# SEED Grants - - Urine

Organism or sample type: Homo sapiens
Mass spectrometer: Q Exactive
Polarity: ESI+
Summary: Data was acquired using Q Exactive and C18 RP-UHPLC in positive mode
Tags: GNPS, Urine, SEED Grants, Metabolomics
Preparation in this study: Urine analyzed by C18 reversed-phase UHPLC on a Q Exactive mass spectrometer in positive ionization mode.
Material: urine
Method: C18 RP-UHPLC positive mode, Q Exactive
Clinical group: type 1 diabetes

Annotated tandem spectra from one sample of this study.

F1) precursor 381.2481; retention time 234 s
* m/z: 57.0339 | I: 33
* m/z: 59.0496 | I: 1000 (C3H7O+)
* m/z: 60.0811 | I: 80
* m/z: 67.0545 | I: 43 (C5H7+)
* m/z: 69.0700 | I: 41 (C5H9+)
* m/z: 79.0544 | I: 29
* m/z: 81.0699 | I: 111 (C6H9+)
* m/z: 85.0286 | I: 297 (C4H5O2+)
* m/z: 91.0542 | I: 25
* m/z: 93.0697 | I: 33
* m/z: 95.0857 | I: 87 (C7H11+)
* m/z: 103.0752 | I: 164 (C5H11O2+)
* m/z: 107.0853 | I: 39
* m/z: 109.1014 | I: 29
* m/z: 119.0860 | I: 26
* m/z: 121.1016 | I: 25
* m/z: 123.1167 | I: 110 (C9H15+)
* m/z: 131.0703 | I: 786 (C6H11O3+)
* m/z: 135.1165 | I: 89 (C10H15+)
* m/z: 145.1011 | I: 25
* m/z: 153.1274 | I: 106 (C10H17O+)
* m/z: 159.1165 | I: 33
* m/z: 161.1326 | I: 32
* m/z: 165.0907 | I: 32
* m/z: 171.1381 | I: 49 (C10H19O2+)
* m/z: 202.1076 | I: 34
* m/z: 265.0193 | I: 25
* m/z: 381.2428 | I: 32
What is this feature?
C18H37O8+; most likely C18H36O8 as [M+H]+. No structure assigned. Class: Organooxygen compounds. Estimated probability 0.91.
Structure candidates for C18H36O8 [M+H]+, most likely first: 0.18 CC(O)COC(C)COC(C)COC(C)COC(C)COC(C)C(=O)O (in silico) | 0.05 CC(O)COC(C)COC(C)COC(C)C(=O)OC(C)COC(C)CO | 0.03 CC(O)COC(C)COC(C)COC(C)COC(C)COCCC(=O)O | 0.74 not listed

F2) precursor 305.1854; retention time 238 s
* m/z: 55.0184 | I: 37
* m/z: 67.0547 | I: 29
* m/z: 76.0219 | I: 73
* m/z: 81.0700 | I: 145 (C6H9+)
* m/z: 85.0286 | I: 29
* m/z: 93.0699 | I: 44 (C7H9+)
* m/z: 95.0855 | I: 75 (C7H11+)
* m/z: 107.0856 | I: 33
* m/z: 118.0321 | I: 129
* m/z: 121.1013 | I: 34
* m/z: 122.0964 | I: 416 (C8H12N+)
* m/z: 124.0756 | I: 81 (C7H10NO+)
* m/z: 125.0960 | I: 98 (C8H13O+)
* m/z: 138.0914 | I: 34
* m/z: 146.0269 | I: 96
* m/z: 149.0962 | I: 791 (C10H13O+)
* m/z: 150.0994 | I: 42
* m/z: 164.1070 | I: 110 (C10H14NO+)
* m/z: 166.0863 | I: 31
* m/z: 180.1019 | I: 477 (C10H14NO2+)
* m/z: 181.1050 | I: 41
* m/z: 182.1176 | I: 1000 (C10H16NO2+)
* m/z: 183.1207 | I: 62
* m/z: 200.1101 | I: 63
* m/z: 245.1646 | I: 472 (C15H21N2O+ (loss of C2H4O2))
* m/z: 246.1681 | I: 52
* m/z: 287.1722 | I: 45
* m/z: 305.1854 | I: 291 (precursor)
Identity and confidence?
Ion formula probably C17H25N2O3+. Estimated probability 0.63.

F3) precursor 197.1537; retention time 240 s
* m/z: 55.0547 | I: 178 (C4H7+)
* m/z: 67.0546 | I: 273 (C5H7+)
* m/z: 69.0338 | I: 196 (C4H5O+)
* m/z: 69.0701 | I: 150 (C5H9+)
* m/z: 70.0653 | I: 143
* m/z: 81.0337 | I: 161 (C5H5O+)
* m/z: 81.0700 | I: 743 (C6H9+)
* m/z: 83.0493 | I: 133 (C5H7O+)
* m/z: 93.0698 | I: 191 (C7H9+)
* m/z: 95.0492 | I: 133 (C6H7O+)
* m/z: 95.0855 | I: 570 (C7H11+)
* m/z: 105.0701 | I: 235 (C8H9+ (loss of C4H12O2))
* m/z: 107.0857 | I: 159 (C8H11+ (loss of C4H10O2))
* m/z: 109.1012 | I: 154 (C8H13+ (loss of C4H8O2))
* m/z: 111.0441 | I: 150 (C6H7O2+ (loss of C6H14))
* m/z: 113.9636 | I: 466
* m/z: 119.0856 | I: 292 (C9H11+ (loss of C3H10O2))
* m/z: 121.0285 | I: 208
* m/z: 123.0805 | I: 134 (C8H11O+ (loss of C4H10O))
* m/z: 131.9741 | I: 200
* m/z: 133.1009 | I: 411 (C10H13+ (loss of C2H8O2))
* m/z: 135.1169 | I: 254 (C10H15+ (loss of C2H6O2))
* m/z: 137.1325 | I: 1000 (C10H17+ (loss of C2H4O2))
* m/z: 152.0818 | I: 387
* m/z: 156.9696 | I: 150
* m/z: 161.1324 | I: 599 (C12H17+ (loss of 2 H2O))
* m/z: 179.1068 | I: 195
* m/z: 179.1434 | I: 362 (C12H19O+ (loss of H2O))
Annotation?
Precursor ion composition C12H21O2+; no structure assigned.

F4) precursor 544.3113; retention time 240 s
* m/z: 81.0701 | I: 76 (C6H9+)
* m/z: 85.0285 | I: 107 (C4H5O2+)
* m/z: 95.0856 | I: 55 (C7H11+)
* m/z: 113.0235 | I: 58 (C5H5O3+)
* m/z: 114.0664 | I: 77
* m/z: 119.0854 | I: 53 (C9H11+)
* m/z: 121.1012 | I: 64 (C9H13+)
* m/z: 133.1009 | I: 83 (C10H13+)
* m/z: 135.1166 | I: 93 (C10H15+)
* m/z: 141.0186 | I: 87 (C6H5O4+)
* m/z: 145.1012 | I: 91 (C11H13+)
* m/z: 147.1167 | I: 87 (C11H15+)
* m/z: 159.1169 | I: 102 (C12H15+)
* m/z: 161.1329 | I: 87 (C12H17+)
* m/z: 171.1170 | I: 64 (C13H15+)
* m/z: 185.1326 | I: 61 (C14H17+)
* m/z: 187.1120 | I: 97 (C13H15O+)
* m/z: 197.1322 | I: 55 (C15H17+)
* m/z: 215.1430 | I: 86 (C15H19O+)
* m/z: 223.1486 | I: 66 (C17H19+)
* m/z: 241.1950 | I: 63 (C18H25+)
* m/z: 255.2099 | I: 114 (C19H27+)
* m/z: 269.2257 | I: 73 (C20H29+)
* m/z: 279.2101 | I: 442 (C21H27+)
* m/z: 297.2208 | I: 531 (C21H29O+)
* m/z: 315.2316 | I: 1000 (C21H31O2+)
* m/z: 316.2364 | I: 88
* m/z: 333.2423 | I: 422 (C21H33O3+)
Identity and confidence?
C27H46NO10+; most likely C27H42O10 as [M+NH4]+. No structure assigned. Class: Steroids and steroid derivatives. Estimated probability 0.93.

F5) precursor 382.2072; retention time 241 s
* m/z: 57.0340 | I: 24
* m/z: 60.0811 | I: 32
* m/z: 67.0546 | I: 24
* m/z: 69.0702 | I: 134 (C5H9+)
* m/z: 79.0546 | I: 23
* m/z: 81.0701 | I: 77 (C6H9+)
* m/z: 83.0858 | I: 36
* m/z: 85.0285 | I: 144 (C4H5O2+)
* m/z: 93.0700 | I: 78 (C7H9+)
* m/z: 95.0854 | I: 102 (C7H11+)
* m/z: 97.0649 | I: 88 (C6H9O+)
* m/z: 107.0855 | I: 76 (C8H11+)
* m/z: 109.1011 | I: 38
* m/z: 111.0806 | I: 26
* m/z: 111.1169 | I: 47 (C8H15+)
* m/z: 115.0754 | I: 23
* m/z: 131.0342 | I: 25
* m/z: 135.1168 | I: 467 (C10H15+)
* m/z: 141.0184 | I: 53 (C6H5O4+)
* m/z: 153.1274 | I: 1000 (C10H17O+)
* m/z: 154.1310 | I: 43
* m/z: 161.1325 | I: 28
* m/z: 171.1380 | I: 625 (C10H19O2+)
* m/z: 172.1414 | I: 35
* m/z: 189.1488 | I: 88 (C10H21O3+)
What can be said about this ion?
C16H32NO9+; most likely C16H28O9 as [M+NH4]+. No structure assigned. Estimated probability 0.98.

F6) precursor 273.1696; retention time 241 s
* m/z: 69.0701 | I: 144 (C5H9+)
* m/z: 81.0700 | I: 395 (C6H9+)
* m/z: 93.0700 | I: 290 (C7H9+)
* m/z: 95.0854 | I: 305 (C7H11+)
* m/z: 97.0650 | I: 140 (C6H9O+)
* m/z: 107.0856 | I: 215 (C8H11+)
* m/z: 109.1013 | I: 254 (C8H13+)
* m/z: 111.0803 | I: 345 (C7H11O+)
* m/z: 119.0857 | I: 137 (C9H11+)
* m/z: 121.1011 | I: 151 (C9H13+)
* m/z: 127.0757 | I: 232 (C7H11O2+)
* m/z: 135.1168 | I: 166 (C10H15+)
* m/z: 139.0756 | I: 224 (C8H11O2+)
* m/z: 145.1010 | I: 187 (C11H13+)
* m/z: 149.1325 | I: 182 (C11H17+)
* m/z: 159.1168 | I: 136 (C12H15+)
* m/z: 161.1325 | I: 160 (C12H17+)
* m/z: 167.1431 | I: 1000 (C11H19O+)
* m/z: 173.1328 | I: 236 (C13H17+)
* m/z: 189.0552 | I: 252
* m/z: 191.1430 | I: 346 (C13H19O+ (loss of CH6O4))
* m/z: 201.1277 | I: 167 (C14H17O+ (loss of H8O4))
* m/z: 201.1638 | I: 142
* m/z: 209.1546 | I: 298
* m/z: 219.1384 | I: 608 (C14H19O2+ (loss of 3 H2O))
* m/z: 227.1644 | I: 349 (C13H23O3+ (loss of CH2O2))
* m/z: 237.1486 | I: 788 (C14H21O3+ (loss of 2 H2O))
* m/z: 255.1586 | I: 837 (C14H23O4+ (loss of H2O))
Best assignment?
C14H25O5+; most likely C14H24O5 as [M+H]+. No structure assigned. Estimated probability 0.95.
Structure candidates for C14H24O5 [M+H]+, most likely first: 0.12 3-oxotetradecanedioic acid, O=C(O)CCCCCCCCCCC(=O)CC(=O)O | 0.88 not listed

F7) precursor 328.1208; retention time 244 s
* m/z: 57.0704 | I: 234 (C4H9+)
* m/z: 60.0448 | I: 302 (C2H6NO+)
* m/z: 74.0061 | I: 51 (C2H4NS+)
* m/z: 84.0445 | I: 253 (C4H6NO+)
* m/z: 85.0285 | I: 105 (C4H5O2+)
* m/z: 88.0394 | I: 216 (C3H6NO2+)
* m/z: 116.0164 | I: 53 (C4H6NOS+)
* m/z: 120.9953 | I: 54 (C3H5O3S+)
* m/z: 122.0271 | I: 187 (C3H8NO2S+)
* m/z: 130.0499 | I: 938 (C5H8NO3+)
* m/z: 141.0004 | I: 483 (C6H5O2S+)
* m/z: 162.0220 | I: 821 (C5H8NO3S+)
* m/z: 163.0755 | I: 281 (C10H11O2+)
* m/z: 164.0380 | I: 76 (C5H10NO3S+)
* m/z: 164.0835 | I: 87
* m/z: 165.0913 | I: 54 (C10H13O2+)
* m/z: 167.0162 | I: 483 (C8H7O2S+)
* m/z: 184.0426 | I: 50 (C8H10NO2S+)
* m/z: 197.0631 | I: 1000 (C10H13O2S+)
* m/z: 198.0664 | I: 52
* m/z: 213.0216 | I: 130 (C9H9O4S+)
* m/z: 223.0789 | I: 277 (C12H15O2S+)
* m/z: 230.0482 | I: 335 (C9H12NO4S+ (loss of C6H10O))
* m/z: 251.0735 | I: 122 (C13H15O3S+ (loss of C2H7NO2))
* m/z: 254.0481 | I: 68 (C11H12NO4S+ (loss of C4H10O))
* m/z: 269.0824 | I: 48
* m/z: 272.0584 | I: 329 (C11H14NO5S+ (loss of C4H8))
* m/z: 286.1103 | I: 160 (C13H20NO4S+ (loss of C2H2O))
What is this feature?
C15H22NO5S+; most likely C15H21NO5S as [M+H]+. No structure assigned. Class: Carboxylic acids and derivatives. Estimated probability 0.99.
Structure candidates for C15H21NO5S [M+H]+, most likely first: 0.09 CC(=O)NC(CSc1cc(O)c(C(C)(C)C)cc1O)C(=O)O (in silico) | 0.03 CC(=O)NC(CSc1c(O)ccc(O)c1C(C)(C)C)C(=O)O (in silico) | 0.88 not listed

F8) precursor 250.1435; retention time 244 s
* m/z: 69.0701 | I: 53 (C5H9+)
* m/z: 81.0699 | I: 20
* m/z: 86.0965 | I: 1000 (C5H12N+)
* m/z: 87.0997 | I: 21
* m/z: 91.0543 | I: 354 (C7H7+)
* m/z: 93.0698 | I: 30
* m/z: 95.0856 | I: 27
* m/z: 107.0855 | I: 23
* m/z: 109.1013 | I: 21
* m/z: 120.0809 | I: 95 (C8H10N+)
* m/z: 132.1019 | I: 250 (C6H14NO2+)
* m/z: 166.0859 | I: 51 (C9H12NO2+ (loss of C5H8O))
* m/z: 189.1640 | I: 22
* m/z: 204.1382 | I: 261 (C13H18NO+ (loss of CH2O2))
* m/z: 250.1440 | I: 24 (precursor)
Best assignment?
The ion is C14H20NO3+. Class: Carboxylic acids and derivatives. Estimated probability 1.00.
